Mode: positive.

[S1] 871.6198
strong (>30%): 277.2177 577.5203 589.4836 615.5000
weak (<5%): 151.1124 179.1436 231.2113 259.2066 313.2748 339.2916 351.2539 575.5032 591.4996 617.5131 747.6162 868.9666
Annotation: Not annotated. tR 9.4 min.

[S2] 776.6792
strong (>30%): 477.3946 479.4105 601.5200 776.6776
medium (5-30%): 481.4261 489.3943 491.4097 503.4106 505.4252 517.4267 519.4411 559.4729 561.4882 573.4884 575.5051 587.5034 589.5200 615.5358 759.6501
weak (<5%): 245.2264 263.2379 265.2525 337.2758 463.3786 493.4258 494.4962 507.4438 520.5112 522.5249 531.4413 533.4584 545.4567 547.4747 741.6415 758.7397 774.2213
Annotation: Lipid: TG 45:3 (C48H86O6, [M+NH4]+). Sum composition; the individual chains are not resolved. tR 9.5 min.
Annotated peaks: 776.6776 = precursor | 759.6501 = C48H87O6+ (loss of NH3) | 615.5358 = C40H71O4+ | 601.5200 = C39H69O4+ | 589.5200 = C38H69O4+ | 587.5034 = C38H67O4+ | 575.5051 = C37H67O4+ | 573.4884 = C37H65O4+ | 561.4882 = C36H65O4+ | 559.4729 = C36H63O4+ | 547.4747 = C35H63O4+ | 531.4413 = C34H59O4+ | 519.4411 = C33H59O4+ | 517.4267 = C33H57O4+ | 505.4252 = C32H57O4+ | 503.4106 = C32H55O4+ | 491.4097 = C31H55O4+ | 489.3943 = C31H53O4+ | 481.4261 = C30H57O4+ | 479.4105 = C30H55O4+ | 477.3946 = C30H53O4+ | 463.3786 = C29H51O4+ | 263.2379 = C18H31O+

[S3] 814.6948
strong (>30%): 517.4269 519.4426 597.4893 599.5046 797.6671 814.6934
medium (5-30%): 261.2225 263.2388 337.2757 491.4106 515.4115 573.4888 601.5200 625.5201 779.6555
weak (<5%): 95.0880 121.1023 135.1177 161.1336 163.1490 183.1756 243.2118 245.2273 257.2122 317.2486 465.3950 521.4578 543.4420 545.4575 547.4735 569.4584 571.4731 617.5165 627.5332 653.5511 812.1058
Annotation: [M+NH4]+ of TG 48:5, C51H88O6 (rule-based lipid annotation). Sum composition; the individual chains are not resolved. tR 9.5 min.
Annotated peaks: 814.6934 = precursor | 797.6671 = C51H89O6+ (loss of NH3) | 779.6555 = C51H87O5+ (loss of H2O + NH3) | 625.5201 = C41H69O4+ | 601.5200 = C39H69O4+ | 599.5046 = C39H67O4+ | 597.4893 = C39H65O4+ | 573.4888 = C37H65O4+ | 519.4426 = C33H59O4+ | 517.4269 = C33H57O4+ | 515.4115 = C33H55O4+ | 491.4106 = C31H55O4+ | 465.3950 = C29H53O4+ | 337.2757 = C21H37O3+ | 263.2388 = C18H31O+ | 261.2225 = C18H29O+ | 257.2122 = C15H29O3+ | 243.2118 = C18H27+ | 163.1490 = C12H19+

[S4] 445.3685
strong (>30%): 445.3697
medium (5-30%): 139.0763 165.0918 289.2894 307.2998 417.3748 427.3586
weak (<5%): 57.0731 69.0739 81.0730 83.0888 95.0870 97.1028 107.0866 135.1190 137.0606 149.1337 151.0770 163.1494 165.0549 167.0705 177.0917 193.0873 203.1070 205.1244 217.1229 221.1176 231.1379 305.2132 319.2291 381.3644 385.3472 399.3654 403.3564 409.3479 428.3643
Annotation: Ion formula C29H49O3+; adduct and structure open. tR 9.6 min.
Annotated peaks: 445.3697 = precursor | 427.3586 = C29H47O2+ (loss of H2O) | 417.3748 = C28H49O2+ (loss of CO) | 409.3479 = C29H45O+ (loss of 2 H2O) | 403.3564 = C27H47O2+ (loss of C2H2O) | 385.3472 = C27H45O+ (loss of C2H4O2) | 319.2291 = C20H31O3+ | 307.2998 = C21H39O+ | 305.2132 = C19H29O3+ | 289.2894 = C21H37+ | 231.1379 = C15H19O2+ | 221.1176 = C13H17O3+ | 217.1229 = C14H17O2+ | 203.1070 = C13H15O2+ | 193.0873 = C11H13O3+ | 177.0917 = C11H13O2+ | 167.0705 = C9H11O3+ | 165.0918 = C10H13O2+ | 165.0549 = C9H9O3+ | 163.1494 = C12H19+ | 149.1337 = C11H17+ | 139.0763 = C8H11O2+ | 137.0606 = C8H9O2+ | 107.0866 = C8H11+

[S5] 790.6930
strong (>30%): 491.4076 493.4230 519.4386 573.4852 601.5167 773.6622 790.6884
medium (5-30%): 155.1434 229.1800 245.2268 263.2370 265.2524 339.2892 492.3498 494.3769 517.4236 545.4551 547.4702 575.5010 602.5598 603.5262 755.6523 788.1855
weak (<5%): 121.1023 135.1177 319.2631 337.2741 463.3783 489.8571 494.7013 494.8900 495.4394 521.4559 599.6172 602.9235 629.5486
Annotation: Level 3: TG 46:3 | C49H88O6 | [M+NH4]+. tR 9.6 min.
Annotated peaks: 790.6884 = precursor | 603.5262 = C38H69NO4+• | 339.2892 = C21H39O3+ | 319.2631 = C21H35O2+ | 265.2524 = C18H33O+ | 263.2370 = C18H31O+ | 245.2268 = C18H29+ | 229.1800 = C13H25O3+ | 155.1434 = C10H19O+

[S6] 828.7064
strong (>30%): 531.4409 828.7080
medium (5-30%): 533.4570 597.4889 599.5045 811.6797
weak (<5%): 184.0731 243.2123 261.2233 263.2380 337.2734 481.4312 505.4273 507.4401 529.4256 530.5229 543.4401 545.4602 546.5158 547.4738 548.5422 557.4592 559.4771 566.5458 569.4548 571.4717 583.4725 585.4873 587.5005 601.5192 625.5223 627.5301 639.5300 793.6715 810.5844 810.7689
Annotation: triacylglycerol; TG 49:5; C52H90O6; [M+NH4]+. Sum composition; the individual chains are not resolved. tR 9.6 min.
Annotated peaks: 828.7080 = precursor | 811.6797 = C52H91O6+ (loss of NH3) | 793.6715 = C52H89O5+ (loss of H2O + NH3) | 625.5223 = C41H69O4+ | 601.5192 = C39H69O4+ | 599.5045 = C39H67O4+ | 597.4889 = C39H65O4+ | 571.4717 = C37H63O4+ | 548.5422 = C36H70NO2+ | 547.4738 = C35H63O4+ | 545.4602 = C35H61O4+ | 533.4570 = C34H61O4+ | 531.4409 = C34H59O4+ | 529.4256 = C34H57O4+ | 505.4273 = C32H57O4+ | 337.2734 = C21H37O3+ | 261.2233 = C18H29O+

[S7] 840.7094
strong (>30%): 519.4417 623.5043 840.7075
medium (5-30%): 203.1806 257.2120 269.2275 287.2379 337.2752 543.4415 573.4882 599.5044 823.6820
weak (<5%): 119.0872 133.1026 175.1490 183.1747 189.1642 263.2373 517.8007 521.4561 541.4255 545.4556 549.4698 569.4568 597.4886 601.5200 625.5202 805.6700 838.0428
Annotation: Lipid: TG 50:6 (C53H90O6, [M+NH4]+). tR 9.6 min.
Annotated peaks: 840.7075 = precursor | 823.6820 = C53H91O6+ (loss of NH3) | 623.5043 = C41H67O4+ | 599.5044 = C39H67O4+ | 573.4882 = C37H65O4+ | 543.4415 = C35H59O4+ | 519.4417 = C33H59O4+ | 337.2752 = C21H37O3+ | 287.2379 = C20H31O+ | 269.2275 = C20H29+ | 257.2120 = C15H29O3+ | 203.1806 = C15H23+

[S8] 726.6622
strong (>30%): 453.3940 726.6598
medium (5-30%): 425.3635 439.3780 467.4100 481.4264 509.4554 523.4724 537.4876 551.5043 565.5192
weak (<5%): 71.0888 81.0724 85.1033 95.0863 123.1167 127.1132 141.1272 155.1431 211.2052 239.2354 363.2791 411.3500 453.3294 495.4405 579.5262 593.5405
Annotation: triacylglycerol; TG 41:0; C44H84O6; [M+NH4]+. Sum composition; the individual chains are not resolved. tR 9.6 min.
Annotated peaks: 726.6598 = precursor | 565.5192 = C36H69O4+ | 551.5043 = C35H67O4+ | 537.4876 = C34H65O4+ | 523.4724 = C33H63O4+ | 509.4554 = C32H61O4+ | 495.4405 = C31H59O4+ | 481.4264 = C30H57O4+ | 467.4100 = C29H55O4+ | 453.3940 = C28H53O4+ | 439.3780 = C27H51O4+ | 425.3635 = C26H49O4+

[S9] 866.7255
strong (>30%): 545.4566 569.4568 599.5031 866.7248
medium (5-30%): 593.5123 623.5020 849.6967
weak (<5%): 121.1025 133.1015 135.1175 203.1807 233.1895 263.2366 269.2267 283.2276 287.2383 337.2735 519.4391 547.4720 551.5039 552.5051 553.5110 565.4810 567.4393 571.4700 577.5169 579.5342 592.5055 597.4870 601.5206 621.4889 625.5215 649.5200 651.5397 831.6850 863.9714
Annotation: triacylglycerol; TG 52:7; C55H92O6; [M+NH4]+. tR 9.6 min.
Annotated peaks: 866.7248 = precursor | 849.6967 = C55H93O6+ (loss of NH3) | 831.6850 = C55H91O5+ (loss of H2O + NH3) | 599.5031 = C39H67O4+ | 597.4870 = C39H65O4+ | 569.4568 = C37H61O4+ | 551.5039 = C35H67O4+ | 547.4720 = C35H63O4+ | 545.4566 = C35H61O4+ | 337.2735 = C21H37O3+ | 287.2383 = C20H31O+ | 283.2276 = C17H31O3+ | 269.2267 = C20H29+ | 263.2366 = C18H31O+ | 203.1807 = C15H23+

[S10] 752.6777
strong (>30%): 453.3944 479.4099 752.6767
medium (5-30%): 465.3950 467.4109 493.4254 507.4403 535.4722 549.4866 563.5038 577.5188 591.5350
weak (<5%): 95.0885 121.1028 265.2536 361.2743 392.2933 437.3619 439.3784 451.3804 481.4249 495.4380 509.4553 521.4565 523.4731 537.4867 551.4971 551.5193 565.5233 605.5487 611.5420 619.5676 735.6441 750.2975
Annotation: Level 3: TG 43:1 | C46H86O6 | [M+NH4]+. tR 9.7 min.
Annotated peaks: 752.6767 = precursor | 591.5350 = C38H71O4+ | 577.5188 = C37H69O4+ | 565.5233 = C36H69O4+ | 563.5038 = C36H67O4+ | 549.4866 = C35H65O4+ | 537.4867 = C34H65O4+ | 535.4722 = C34H63O4+ | 521.4565 = C33H61O4+ | 507.4403 = C32H59O4+ | 493.4254 = C31H57O4+ | 481.4249 = C30H57O4+ | 479.4099 = C30H55O4+ | 467.4109 = C29H55O4+ | 465.3950 = C29H53O4+ | 453.3944 = C28H53O4+ | 451.3804 = C28H51O4+ | 439.3784 = C27H51O4+ | 361.2743 = C23H37O3+

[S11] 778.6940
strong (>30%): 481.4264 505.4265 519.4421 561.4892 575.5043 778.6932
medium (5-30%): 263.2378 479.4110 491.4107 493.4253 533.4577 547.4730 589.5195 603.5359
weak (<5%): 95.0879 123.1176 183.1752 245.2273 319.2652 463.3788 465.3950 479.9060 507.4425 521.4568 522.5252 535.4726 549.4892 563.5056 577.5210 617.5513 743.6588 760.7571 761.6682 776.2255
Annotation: [M+NH4]+ of TG 45:2, C48H88O6 (rule-based lipid annotation). tR 9.7 min.
Annotated peaks: 778.6932 = precursor | 603.5359 = C39H71O4+ | 589.5195 = C38H69O4+ | 575.5043 = C37H67O4+ | 561.4892 = C36H65O4+ | 547.4730 = C35H63O4+ | 533.4577 = C34H61O4+ | 519.4421 = C33H59O4+ | 507.4425 = C32H59O4+ | 505.4265 = C32H57O4+ | 493.4253 = C31H57O4+ | 491.4107 = C31H55O4+ | 481.4264 = C30H57O4+ | 479.4110 = C30H55O4+ | 263.2378 = C18H31O+

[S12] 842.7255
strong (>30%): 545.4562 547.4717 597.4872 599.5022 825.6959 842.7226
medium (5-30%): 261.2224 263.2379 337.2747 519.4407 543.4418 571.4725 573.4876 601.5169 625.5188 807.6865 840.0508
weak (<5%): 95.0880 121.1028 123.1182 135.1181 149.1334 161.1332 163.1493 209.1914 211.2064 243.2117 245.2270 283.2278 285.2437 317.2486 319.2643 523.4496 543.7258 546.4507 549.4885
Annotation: [M+NH4]+ of TG 50:5, C53H92O6 (rule-based lipid annotation). Only the total of carbons and double bonds is known. tR 9.7 min.
Annotated peaks: 842.7226 = precursor | 825.6959 = C53H93O6+ (loss of NH3) | 807.6865 = C53H91O5+ (loss of H2O + NH3) | 625.5188 = C41H69O4+ | 599.5022 = C39H67O4+ | 597.4872 = C39H65O4+ | 573.4876 = C37H65O4+ | 571.4725 = C37H63O4+ | 547.4717 = C35H63O4+ | 546.4507 = C34H60NO4+ | 545.4562 = C35H61O4+ | 543.4418 = C35H59O4+ | 519.4407 = C33H59O4+ | 337.2747 = C21H37O3+ | 263.2379 = C18H31O+ | 261.2224 = C18H29O+

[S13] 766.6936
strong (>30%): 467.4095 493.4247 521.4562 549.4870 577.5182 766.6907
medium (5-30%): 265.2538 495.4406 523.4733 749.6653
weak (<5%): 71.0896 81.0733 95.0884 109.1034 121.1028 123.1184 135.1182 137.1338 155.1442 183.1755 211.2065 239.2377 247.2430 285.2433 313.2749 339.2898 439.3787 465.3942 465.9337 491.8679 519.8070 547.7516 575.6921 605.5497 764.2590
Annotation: Lipid: TG 44:1 (C47H88O6, [M+NH4]+). tR 9.8 min.
Annotated peaks: 766.6907 = precursor | 749.6653 = C47H89O6+ (loss of NH3) | 577.5182 = C37H69O4+ | 549.4870 = C35H65O4+ | 523.4733 = C33H63O4+ | 521.4562 = C33H61O4+ | 495.4406 = C31H59O4+ | 493.4247 = C31H57O4+ | 467.4095 = C29H55O4+ | 265.2538 = C18H33O+

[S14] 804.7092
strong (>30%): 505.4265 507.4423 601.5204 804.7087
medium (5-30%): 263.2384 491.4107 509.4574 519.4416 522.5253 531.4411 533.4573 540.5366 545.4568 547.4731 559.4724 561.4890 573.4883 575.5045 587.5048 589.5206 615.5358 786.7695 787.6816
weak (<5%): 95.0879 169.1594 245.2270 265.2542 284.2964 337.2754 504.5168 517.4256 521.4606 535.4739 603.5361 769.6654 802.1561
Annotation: Lipid: TG 47:3 (C50H90O6, [M+NH4]+). tR 9.8 min.
Annotated peaks: 804.7087 = precursor | 787.6816 = C50H91O6+ (loss of NH3) | 615.5358 = C40H71O4+ | 601.5204 = C39H69O4+ | 589.5206 = C38H69O4+ | 587.5048 = C38H67O4+ | 575.5045 = C37H67O4+ | 573.4883 = C37H65O4+ | 561.4890 = C36H65O4+ | 559.4724 = C36H63O4+ | 547.4731 = C35H63O4+ | 545.4568 = C35H61O4+ | 540.5366 = C34H70NO3+ | 533.4573 = C34H61O4+ | 531.4411 = C34H59O4+ | 522.5253 = C34H68NO2+ | 519.4416 = C33H59O4+ | 517.4256 = C33H57O4+ | 509.4574 = C32H61O4+ | 507.4423 = C32H59O4+ | 505.4265 = C32H57O4+ | 491.4107 = C31H55O4+ | 263.2384 = C18H31O+

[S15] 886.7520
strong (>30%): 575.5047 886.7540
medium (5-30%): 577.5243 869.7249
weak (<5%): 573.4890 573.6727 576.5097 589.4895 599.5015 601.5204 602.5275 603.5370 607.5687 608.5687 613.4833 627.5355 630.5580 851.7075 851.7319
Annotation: Best ion formula, uncertain: C55H100NO7+. tR 9.8 min.
Annotated peaks: 886.7540 = precursor | 869.7249 = C55H97O7+ (loss of NH3) | 613.4833 = C39H65O5+ | 603.5370 = C39H71O4+ | 601.5204 = C39H69O4+ | 577.5243 = C40H67NO+• | 575.5047 = C37H67O4+

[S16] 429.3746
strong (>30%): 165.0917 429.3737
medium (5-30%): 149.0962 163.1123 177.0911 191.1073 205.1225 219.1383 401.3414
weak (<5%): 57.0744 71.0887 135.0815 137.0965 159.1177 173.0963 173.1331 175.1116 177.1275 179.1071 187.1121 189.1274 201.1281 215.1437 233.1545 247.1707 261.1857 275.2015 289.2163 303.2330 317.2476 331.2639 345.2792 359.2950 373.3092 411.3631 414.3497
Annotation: Ion formula C29H49O2+; adduct and structure open. Class: Prenol lipids. tR 9.8 min.
Annotated peaks: 429.3737 = precursor | 411.3631 = C29H47O+ (loss of H2O) | 401.3414 = C27H45O2+ (loss of C2H4) | 303.2330 = C20H31O2+ | 289.2163 = C19H29O2+ | 233.1545 = C15H21O2+ | 219.1383 = C14H19O2+ | 205.1225 = C13H17O2+ | 191.1073 = C12H15O2+ | 177.0911 = C11H13O2+ | 175.1116 = C12H15O+ | 165.0917 = C10H13O2+ | 163.1123 = C11H15O+ | 149.0962 = C10H13O+ | 137.0965 = C9H13O+

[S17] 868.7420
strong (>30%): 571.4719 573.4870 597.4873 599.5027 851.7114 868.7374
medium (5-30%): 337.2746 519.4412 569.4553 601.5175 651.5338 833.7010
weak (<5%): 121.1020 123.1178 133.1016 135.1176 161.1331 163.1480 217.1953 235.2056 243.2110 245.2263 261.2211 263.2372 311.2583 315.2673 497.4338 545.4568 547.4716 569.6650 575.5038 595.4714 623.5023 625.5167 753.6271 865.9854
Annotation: triacylglycerol; TG 52:6; C55H94O6; [M+NH4]+. tR 9.8 min.
Annotated peaks: 868.7374 = precursor | 851.7114 = C55H95O6+ (loss of NH3) | 833.7010 = C55H93O5+ (loss of H2O + NH3) | 651.5338 = C43H71O4+ | 599.5027 = C39H67O4+ | 597.4873 = C39H65O4+ | 595.4714 = C39H63O4+ | 573.4870 = C37H65O4+ | 571.4719 = C37H63O4+ | 569.4553 = C37H61O4+ | 519.4412 = C33H59O4+ | 337.2746 = C21H37O3+ | 263.2372 = C18H31O+

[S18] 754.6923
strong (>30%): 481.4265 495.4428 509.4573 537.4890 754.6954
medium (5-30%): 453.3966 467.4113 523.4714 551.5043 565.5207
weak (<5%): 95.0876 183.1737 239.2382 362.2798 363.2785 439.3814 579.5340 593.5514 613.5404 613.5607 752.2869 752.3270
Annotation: Lipid: TG 43:0 (C46H88O6, [M+NH4]+). Sum composition; the individual chains are not resolved. tR 9.9 min.
Annotated peaks: 754.6954 = precursor | 565.5207 = C36H69O4+ | 551.5043 = C35H67O4+ | 537.4890 = C34H65O4+ | 523.4714 = C33H63O4+ | 509.4573 = C32H61O4+ | 495.4428 = C31H59O4+ | 481.4265 = C30H57O4+ | 467.4113 = C29H55O4+ | 453.3966 = C28H53O4+

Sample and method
Species named by the depositors: Homo sapiens/Rattus norvegicus
Method: QTOF positive mode
Study: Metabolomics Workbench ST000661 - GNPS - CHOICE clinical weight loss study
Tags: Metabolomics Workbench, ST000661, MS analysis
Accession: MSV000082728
